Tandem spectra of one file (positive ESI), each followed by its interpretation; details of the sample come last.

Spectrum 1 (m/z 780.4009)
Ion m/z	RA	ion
69.0338	267	C4H5O+
81.0336	124	C5H5O+
85.0285	426	C4H5O2+
97.0284	421	C5H5O2+
109.0284	196	C6H5O2+
127.0389	999	C6H7O3+
133.1011	242
145.0495	286	C6H9O4+
147.1168	769	C11H15+
165.1273	216	C11H17O+
175.1117	148	C12H15O+
193.1222	772	C12H17O2+
211.1328	483	C12H19O3+
373.1857	160	C18H29O8+
Annotation: C36H62NO17+; most likely C36H58O17 as [M+NH4]+. No structure assigned. Confidence 0.97. Elutes at 5.4 min.

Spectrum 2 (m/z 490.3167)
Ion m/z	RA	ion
70.0654	215	C4H8N+
81.0700	33
84.0808	35
91.0542	36
116.0705	779	C5H10NO2+
117.0740	72
119.0491	42	C8H7O+
133.1010	33
136.0757	999	C8H10NO+
137.0792	136
165.0908	50	C10H13O2+
346.2013	38
472.3055	101	C28H42NO5+ (loss of H2O)
490.3168	458	C28H44NO6+ precursor
Annotation: Tentative composition C28H44NO6+. Confidence 0.61. Elutes at 4.7 min.

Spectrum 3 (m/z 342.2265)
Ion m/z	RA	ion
69.0701	131	C5H9+
81.0700	56	C6H9+
83.0856	49	C6H11+
86.0965	999	C5H12N+
95.0855	53	C7H11+
132.1020	434	C6H14NO2+
133.1009	75
147.1168	115	C11H15+
165.1274	87	C11H17O+
193.1223	165	C12H17O2+
210.1486	50	C12H20NO2+
240.2320	187	C15H30NO+
278.2110	215	C17H28NO2+ (loss of CH2O2 + H2O)
324.2165	66	C18H30NO4+ (loss of H2O)
Annotation: C18H32NO5+; most likely C18H31NO5 as [M+H]+. No structure assigned. Class: Carboxylic acids and derivatives. Confidence 0.83. Elutes at 5.0 min.

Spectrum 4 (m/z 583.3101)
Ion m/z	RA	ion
69.0337	403	C4H5O+
81.0336	170	C5H5O+
81.0699	129	C6H9+
85.0284	836	C4H5O2+
97.0284	402	C5H5O2+
109.0284	224	C6H5O2+
127.0389	999	C6H7O3+
133.1010	356
145.0494	205	C6H9O4+
147.1167	883	C11H15+
165.1274	238	C11H17O+
175.1116	165	C12H15O+
193.1222	851	C12H17O2+
211.1327	368	C12H19O3+
Annotation: The ion is C30H47O11+. Confidence 0.99. Elutes at 5.2 min.

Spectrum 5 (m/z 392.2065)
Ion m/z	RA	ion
81.0699	140	C6H9+
95.0855	129	C7H11+
109.1011	125	C8H13+
121.0647	263	C8H9O+
123.0439	136	C7H7O2+
133.1011	187
136.0756	999	C8H10NO+
147.1167	304	C11H15+
149.0232	240	C8H5O3+
165.0546	582	C9H9O3+
182.0810	476	C9H12NO3+
193.1222	219	C12H17O2+
328.1903	440	C20H26NO3+ (loss of CH2O2 + H2O)
374.1967	110	C21H28NO5+ (loss of H2O)
Annotation: C21H30NO6+; most likely C21H29NO6 as [M+H]+. No structure assigned. Class: Carboxylic acids and derivatives. Confidence 0.76. Elutes at 4.7 min.

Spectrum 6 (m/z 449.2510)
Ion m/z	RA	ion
67.0546	46	C5H7+
81.0700	60	C6H9+
93.0699	103	C7H9+
95.0854	53	C7H11+
105.0698	44	C8H9+
107.0854	68	C8H11+
111.0804	258	C7H11O+
119.0855	75	C9H11+
121.1011	42	C9H13+
133.1011	81
135.1167	75	C10H15+
175.1481	133	C13H19+
193.1586	71	C13H21O+
449.2504	999	C23H38NaO7+ precursor
Annotation: C23H38NaO7+; most likely C23H38O7 as [M+Na]+. No structure assigned. Another ion of the same compound would help confirm this. Confidence 0.92. Elutes at 5.0 min.

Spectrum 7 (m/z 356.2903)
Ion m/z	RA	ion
72.0810	741	C4H10N+
81.0700	69	C6H9+
95.0855	70	C7H11+
107.0855	68	C8H11+
109.1012	68	C8H13+
112.1119	78	C7H14N+
129.1384	64	C7H17N2+
250.1799	343
267.2064	82	C15H27N2O2+ (loss of C4H11NO)
268.1903	999	C15H26NO3+ (loss of C4H12N2)
269.1934	64
285.2166	157	C15H29N2O3+ (loss of C4H9N)
339.2642	483	C19H35N2O3+ (loss of NH3)
356.2922	658	C19H38N3O3+ precursor
Annotation: C19H38N3O3+; most likely C19H37N3O3 as [M+H]+. No structure assigned. Confidence 0.92. Elutes at 5.3 min.

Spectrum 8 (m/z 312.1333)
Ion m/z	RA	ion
81.0701	10
83.0856	10
102.0913	21
133.1011	11
167.0594	18
181.0759	11
185.0709	280	C11H9N2O+
186.0747	12
213.0658	229	C12H9N2O2+ (loss of C5H9NO)
214.0689	14
248.1180	112	C16H14N3+ (loss of CH2O2 + H2O)
266.1284	999	C16H16N3O+ (loss of CH2O2)
267.1316	76
312.1337	307	C17H18N3O3+ precursor
Annotation: C17H18N3O3+; most likely C17H17N3O3 as [M+H]+. No structure assigned. Confidence 1.00. Elutes at 5.2 min.
Chance of each structure for C17H17N3O3 [M+H]+: 0.31 CC(C)C(NC(=O)c1cc2c(cn1)[nH]c1ccccc12)C(=O)O; 0.09 CC(C)C(NC(=O)c1nccc2c1[nH]c1ccccc12)C(=O)O (in silico); 0.60 other

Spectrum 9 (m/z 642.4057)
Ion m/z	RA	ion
87.0440	97	C4H7O2+
89.0597	999	C4H9O2+
133.0858	542
133.1005	69
147.1168	115	C11H15+
157.0495	83	C7H9O4+
175.1117	55	C12H15O+
177.1121	118	C8H17O4+
193.1222	146	C12H17O2+
209.1535	125	C13H21O2+
237.1484	236	C14H21O3+
255.1588	497	C14H23O4+
299.1845	63	C16H27O5+
343.2119	63	C18H31O6+
Annotation: C30H60NO13+; most likely C30H56O13 as [M+NH4]+. No structure assigned. Confidence 0.92. Elutes at 5.1 min.

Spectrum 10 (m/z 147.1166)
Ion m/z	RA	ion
55.0546	57	C4H7+ (loss of C7H8)
67.0544	84	C5H7+ (loss of C6H8)
72.0810	43
79.0544	59	C6H7+ (loss of C5H8)
81.0700	78	C6H9+ (loss of C5H6)
86.0600	42
91.0542	375	C7H7+ (loss of C4H8)
93.0698	45	C7H9+ (loss of C4H6)
100.0754	51
105.0698	618	C8H9+ (loss of C3H6)
118.0652	48
119.0855	549	C9H11+ (loss of C2H4)
123.9643	201
147.1167	999	C11H15+ precursor
Annotation: The ion is C11H15+. Confidence 1.00. Elutes at 4.9 min.

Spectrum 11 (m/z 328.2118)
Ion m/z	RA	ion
55.0547	64	C4H7+
69.0701	85	C5H9+
72.0810	999	C4H10N+
83.0856	84	C6H11+
85.0284	190	C4H5O2+
89.0597	138
118.0862	437	C5H12NO2+
133.1011	107
147.1167	160	C11H15+
165.1273	82	C11H17O+
193.1221	229	C12H17O2+
264.1953	663	C16H26NO2+ (loss of CH2O2 + H2O)
282.2057	70	C16H28NO3+ (loss of CH2O2)
310.2004	178	C17H28NO4+ (loss of H2O)
Annotation: The ion is C17H30NO5+. Class: Carboxylic acids and derivatives. Confidence 1.00. Elutes at 5.1 min.

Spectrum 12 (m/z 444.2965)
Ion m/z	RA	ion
69.0701	244	C5H9+
81.0700	245	C6H9+
89.0597	432	C4H9O2+
95.0854	257	C7H11+
97.0647	275	C6H9O+
99.0439	389	C5H7O2+
121.0647	559	C8H9O+
121.1011	354	C9H13+
133.0858	228
139.1116	686	C9H15O+
165.0910	706	C10H13O2+
183.1378	999	C11H19O2+
271.1533	694	C14H23O5+
409.2585	354	C23H37O6+ (loss of H2O + NH3)
Annotation: C23H42NO7+; most likely C23H38O7 as [M+NH4]+. No structure assigned. Confidence 0.95. Elutes at 5.0 min.

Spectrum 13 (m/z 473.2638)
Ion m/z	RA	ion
70.0654	999	C4H8N+
116.0705	211	C5H10NO2+
120.0807	207	C8H10N+
147.1167	27
193.1220	33
262.1802	25
280.1901	51	C16H26NO3+
308.1848	73	C17H26NO4+
387.1509	98
405.1617	501
410.1668	21
423.1719	45
428.1777	69
455.2536	51	C26H35N2O5+ (loss of H2O)
Annotation: The ion is C26H37N2O6+. Confidence 0.97. Elutes at 5.4 min.

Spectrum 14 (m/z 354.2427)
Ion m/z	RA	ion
81.0701	15	C6H9+
93.0699	12	C7H9+
95.0855	14	C7H11+
105.0697	14	C8H9+
133.1010	14
147.1165	18	C11H15+
266.1534	50	C18H20NO+ (loss of C5H12O)
280.1693	32	C19H22NO+ (loss of C4H10O)
284.1640	222	C18H22NO2+ (loss of C5H10)
285.1009	16
285.1665	16
298.1795	55	C19H24NO2+ (loss of C4H8)
303.1107	17
354.2429	999	C23H32NO2+ precursor
Annotation: Formula C23H31NO2 ([M+H]+), rings plus double bonds: 9. No structure assigned. Elutes at 4.7 min.

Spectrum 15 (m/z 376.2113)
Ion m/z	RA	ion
81.0700	128	C6H9+
95.0855	116	C7H11+
105.0699	82	C8H9+
109.1011	87	C8H13+
120.0807	999	C8H10N+
121.1011	193	C9H13+
133.1010	123
147.1167	162	C11H15+
161.1325	105	C12H17+
166.0862	419	C9H12NO2+
179.1429	448	C12H19O+
193.1222	252	C12H17O2+
239.1640	118	C14H23O3+
312.1950	261	C20H26NO2+ (loss of CH2O2 + H2O)
Annotation: C21H30NO5+; most likely C21H29NO5 as [M+H]+. No structure assigned. Class: Carboxylic acids and derivatives. Confidence 0.88. Elutes at 5.3 min.

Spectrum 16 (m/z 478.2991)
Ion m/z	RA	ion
67.0545	121	C5H7+
81.0700	260	C6H9+
93.0698	126	C7H9+
95.0855	999	C7H11+
107.0855	119	C8H11+
109.1012	163	C8H13+
113.0960	783	C7H13O+
119.0854	116	C9H11+
121.1011	125	C9H13+
133.1012	123
147.1168	115	C11H15+
165.0910	143	C10H13O2+
203.1794	225	C15H23+
221.1900	173	C15H25O+
Annotation: C23H44NO9+; most likely C23H40O9 as [M+NH4]+. No structure assigned. Confidence 0.95. Elutes at 5.3 min.

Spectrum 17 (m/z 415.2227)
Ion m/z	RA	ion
89.0597	58
130.0651	477	C9H8N+
132.0807	49	C9H10N+
144.0807	99	C10H10N+
146.0599	301	C9H8NO+
147.1167	60	C11H15+
159.0916	337	C10H11N2+
170.0599	60	C11H8NO+
188.0705	999	C11H10NO2+
189.0738	46
205.0970	128	C11H13N2O2+
351.2066	159	C22H27N2O2+ (loss of CH2O2 + H2O)
369.2174	41	C22H29N2O3+ (loss of CH2O2)
379.2015	39
Annotation: C23H31N2O5+; most likely C23H30N2O5 as [M+H]+. No structure assigned. Class: Carboxylic acids and derivatives. Confidence 0.97. Elutes at 5.3 min.

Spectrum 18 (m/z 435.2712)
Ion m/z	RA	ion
81.0700	25	C6H9+
85.0285	15	C4H5O2+
93.0698	18	C7H9+
95.0854	25	C7H11+
109.1009	17	C8H13+
121.1011	16	C9H13+
147.1166	16	C11H15+
159.1165	15	C12H15+
177.1275	20	C12H17O+
207.1125	22
293.1365	17	C14H22NaO5+
346.2377	23
364.2481	17
435.2731	999	C23H40NaO6+ precursor
Annotation: The ion is C23H40NaO6+. Another ion of the same compound would help confirm this. Confidence 0.95. Elutes at 5.1 min.

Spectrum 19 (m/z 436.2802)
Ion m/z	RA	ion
70.0653	136	C4H8N+
84.0808	105	C5H10N+
95.0854	25
125.0708	162	C6H9N2O+
147.1166	29
181.1334	51	C10H17N2O+
209.1283	999	C11H17N2O2+
210.1317	53
226.1549	246	C11H20N3O2+
275.2110	29
293.2216	82	C17H29N2O2+
418.2698	332	C23H36N3O4+ (loss of H2O)
419.2736	40
436.2792	28	C23H38N3O5+ precursor
Annotation: Tentative composition C23H38N3O5+. Confidence 0.89. Elutes at 4.5 min.

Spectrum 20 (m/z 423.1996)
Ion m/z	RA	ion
161.1325	17
185.0709	78	C11H9N2O+
212.0818	34
213.0658	104	C12H9N2O2+
224.0819	17
262.1328	17
280.1439	999	C17H18N3O+
281.1470	76
303.1564	40
308.1386	233	C18H18N3O2+
309.1414	21
363.1776	65
405.3112	18
423.1989	163	C23H27N4O4+ precursor
Annotation: C23H27N4O4+; most likely C23H26N4O4 as [M+H]+. No structure assigned. Class: Carboxylic acids and derivatives. Confidence 0.95. Elutes at 5.4 min.
Chance of each structure for C23H26N4O4 [M+H]+: 0.18 CCC(C)C(NC(=O)c1cc2c(cn1)[nH]c1ccccc12)C(=O)N1CCCC1C(=O)O; 0.15 CC(C)CC(NC(=O)c1cc2c(cn1)[nH]c1ccccc12)C(=O)N1CCCC1C(=O)O; 0.67 other

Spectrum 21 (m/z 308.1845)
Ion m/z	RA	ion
67.0545	82	C5H7+
69.0702	83	C5H9+
70.0654	895	C4H8N+
81.0700	137	C6H9+
93.0699	67	C7H9+
95.0855	104	C7H11+
114.0550	148	C5H8NO2+
116.0706	999	C5H10NO2+
133.1011	124
147.1168	151	C11H15+
165.1275	135	C11H17O+
175.1113	77	C12H15O+
193.1222	270	C12H17O2+
308.1851	534	C17H26NO4+ precursor
Annotation: C17H26NO4+; most likely C17H25NO4 as [M+H]+. No structure assigned. Class: Carboxylic acids and derivatives. Confidence 0.85. Elutes at 4.7 min.
Chance of each structure for C17H25NO4 [M+H]+: 0.10 CCC=CCC1C(=O)CCC1CC(=O)N1CCCC1C(=O)O (in silico); 0.90 other

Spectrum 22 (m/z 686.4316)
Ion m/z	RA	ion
87.0441	120	C4H7O2+
89.0597	999	C4H9O2+
133.0859	536
133.1006	75
147.1168	110	C11H15+
157.0496	77	C7H9O4+
175.1118	52	C12H15O+
177.1121	121	C8H17O4+
193.1223	144	C12H17O2+
209.1537	123	C13H21O2+
237.1484	239	C14H21O3+
255.1589	478	C14H23O4+
299.1845	51	C16H27O5+
343.2121	48	C18H31O6+
Annotation: C32H64NO14+; most likely C32H60O14 as [M+NH4]+. No structure assigned. Confidence 0.93. Elutes at 5.1 min.

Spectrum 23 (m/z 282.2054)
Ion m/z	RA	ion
55.0547	79	C4H7+
70.0654	87	C4H8N+
72.0810	910	C4H10N+
89.0597	129
98.0600	844	C5H8NO+
133.0859	55
133.1010	76
147.1168	138	C11H15+
165.1274	162	C11H17O+
193.1222	86	C12H17O2+ (loss of C4H11NO)
246.1852	111	C16H24NO+ (loss of 2 H2O)
264.1954	999	C16H26NO2+ (loss of H2O)
265.1990	71
282.2053	486	C16H28NO3+ precursor
Annotation: C16H28NO3+; most likely C16H27NO3 as [M+H]+. No structure assigned. Confidence 0.78. Elutes at 5.2 min.

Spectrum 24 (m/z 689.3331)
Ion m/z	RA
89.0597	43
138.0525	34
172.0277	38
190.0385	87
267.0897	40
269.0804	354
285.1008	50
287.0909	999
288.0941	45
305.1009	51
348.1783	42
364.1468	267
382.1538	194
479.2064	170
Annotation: Unassigned. Elutes at 4.8 min.

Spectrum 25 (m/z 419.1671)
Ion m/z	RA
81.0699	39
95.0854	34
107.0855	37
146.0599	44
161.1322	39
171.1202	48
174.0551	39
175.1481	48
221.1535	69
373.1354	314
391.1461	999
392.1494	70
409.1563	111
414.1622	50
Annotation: Unassigned. Elutes at 5.2 min.

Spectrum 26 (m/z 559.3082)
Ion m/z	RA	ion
59.0495	39	C3H7O+
70.0654	30
81.0700	48	C6H9+
87.0440	30	C4H7O2+
89.0597	90	C4H9O2+
95.0856	37	C7H11+
133.0858	39
138.0526	52
251.1367	46
331.1741	29	C16H27O7+
348.1903	64
349.1836	530	C14H30NaO8+
350.1862	44
559.3096	999	C26H48NaO11+ precursor
Annotation: C26H48NaO11+; most likely C26H48O11 as [M+Na]+. No structure assigned. Another ion of the same compound would help confirm this. Confidence 0.91. Elutes at 5.1 min.

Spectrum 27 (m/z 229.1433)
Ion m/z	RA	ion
69.0701	73	C5H9+
81.0699	235	C6H9+
95.0854	188	C7H11+
105.0698	87	C8H9+
107.0854	94	C8H11+
121.1011	78	C9H13+
123.1167	270	C9H15+
133.1010	232
137.1324	252	C10H17+ (loss of C2H4O4)
147.1167	403	C11H15+ (loss of CH6O4)
165.1273	373	C11H17O+ (loss of CH2O2 + H2O)
175.1116	77	C12H15O+ (loss of 3 H2O)
193.1222	999	C12H17O2+ (loss of 2 H2O)
211.1328	521	C12H19O3+ (loss of H2O)
Annotation: C12H21O4+; most likely C12H20O4 as [M+H]+. No structure assigned. Confidence 0.96. Elutes at 4.7 min.

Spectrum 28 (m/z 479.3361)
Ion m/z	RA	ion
69.0701	564	C5H9+
81.0700	999	C6H9+
85.0648	535	C5H9O+
93.0698	512	C7H9+
95.0855	800	C7H11+
105.0699	655	C8H9+
107.0855	542	C8H11+
109.1011	611	C8H13+
119.0855	463	C9H11+
121.1012	461	C9H13+
133.1010	595
145.1012	400	C11H13+
147.1167	446	C11H15+
161.1325	400	C12H17+
Annotation: C28H47O6+; most likely C28H46O6 as [M+H]+. No structure assigned. Confidence 0.81. Elutes at 5.0 min.

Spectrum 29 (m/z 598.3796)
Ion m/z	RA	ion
70.0654	58
87.0441	80	C4H7O2+
89.0597	999	C4H9O2+
133.0859	535
147.1167	142	C11H15+
157.0496	87	C7H9O4+
177.1121	118	C8H17O4+
193.1222	178	C12H17O2+
209.1535	144	C13H21O2+
237.1484	253	C14H21O3+
255.1588	576	C14H23O4+
299.1845	72	C16H27O5+
343.2114	78
371.2276	60	C16H35O9+
Annotation: C28H56NO12+; most likely C28H52O12 as [M+NH4]+. No structure assigned. Confidence 0.94. Elutes at 5.1 min.

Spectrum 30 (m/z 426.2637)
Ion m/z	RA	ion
70.0654	40	C4H8N+
72.0810	64	C4H10N+
81.0699	12	C6H9+
84.0808	15	C5H10N+
85.0284	11	C4H5O2+
103.0389	11	C4H7O3+
116.0705	96	C5H10NO2+
294.1844	69	C20H24NO+
312.1951	35	C20H26NO2+
354.2505	18
372.2610	13
408.2531	203	C26H34NO3+ (loss of H2O)
409.2575	27
426.2637	999	C26H36NO4+ precursor
Annotation: The ion is C26H36NO4+. Confidence 1.00. Elutes at 4.8 min.

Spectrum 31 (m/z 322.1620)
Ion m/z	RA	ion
69.0701	13	C5H9+
81.0699	20	C6H9+
83.0855	17	C6H11+
95.0603	30
95.0854	20	C7H11+
103.0386	15	C4H7O3+
109.1014	14	C8H13+
112.0368	303	C3H7NNaO2+
113.0707	40
153.0408	41
233.1149	26	C12H18NaO3+ (loss of C3H7NO2)
251.1250	103	C12H20NaO4+ (loss of C3H5NO)
300.0751	12
322.1621	999	C15H25NNaO5+ precursor
Annotation: C15H25NNaO5+; most likely C15H25NO5 as [M+Na]+. No structure assigned. Class: Carboxylic acids and derivatives. Confidence 0.97. Elutes at 4.6 min.

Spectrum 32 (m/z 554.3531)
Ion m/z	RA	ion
89.0597	999	C4H9O2+
133.0858	597
133.1006	96
147.1168	158	C11H15+
157.0496	71	C7H9O4+
175.1114	69	C12H15O+
177.1122	114	C8H17O4+
193.1222	211	C12H17O2+
209.1535	171	C13H21O2+
237.1484	376	C14H21O3+
255.1587	637	C14H23O4+
299.1843	75	C16H27O5+
327.2010	118	C14H31O8+
343.2118	86
Annotation: C26H52NO11+; most likely C26H48O11 as [M+NH4]+. No structure assigned. Confidence 0.99. Elutes at 5.1 min.

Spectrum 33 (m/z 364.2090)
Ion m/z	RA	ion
72.0810	86	C4H10N+
85.0285	30	C4H5O2+
93.0698	22	C7H9+
95.0854	27	C7H11+
109.1012	22	C8H13+
135.1168	38	C10H15+
147.0440	85	C9H7O2+
154.0838	343	C6H13NNaO2+
171.1377	24	C10H19O2+
251.1252	386	C12H20NaO4+
252.1282	23
342.1227	30
343.6589	62
364.2096	999	C18H31NNaO5+ precursor
Annotation: C18H31NNaO5+; most likely C18H31NO5 as [M+Na]+. No structure assigned. Class: Carboxylic acids and derivatives. Confidence 0.95. Elutes at 5.1 min.

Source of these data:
Source: Homo sapiens
Instrument: Q Exactive
Study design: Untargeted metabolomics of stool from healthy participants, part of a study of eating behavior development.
Method: C18 RP-UHPLC, Q Exactive, positive mode
Extract: ethanol-water (9:1)
Clinical group: healthy
Material: stool
Dataset: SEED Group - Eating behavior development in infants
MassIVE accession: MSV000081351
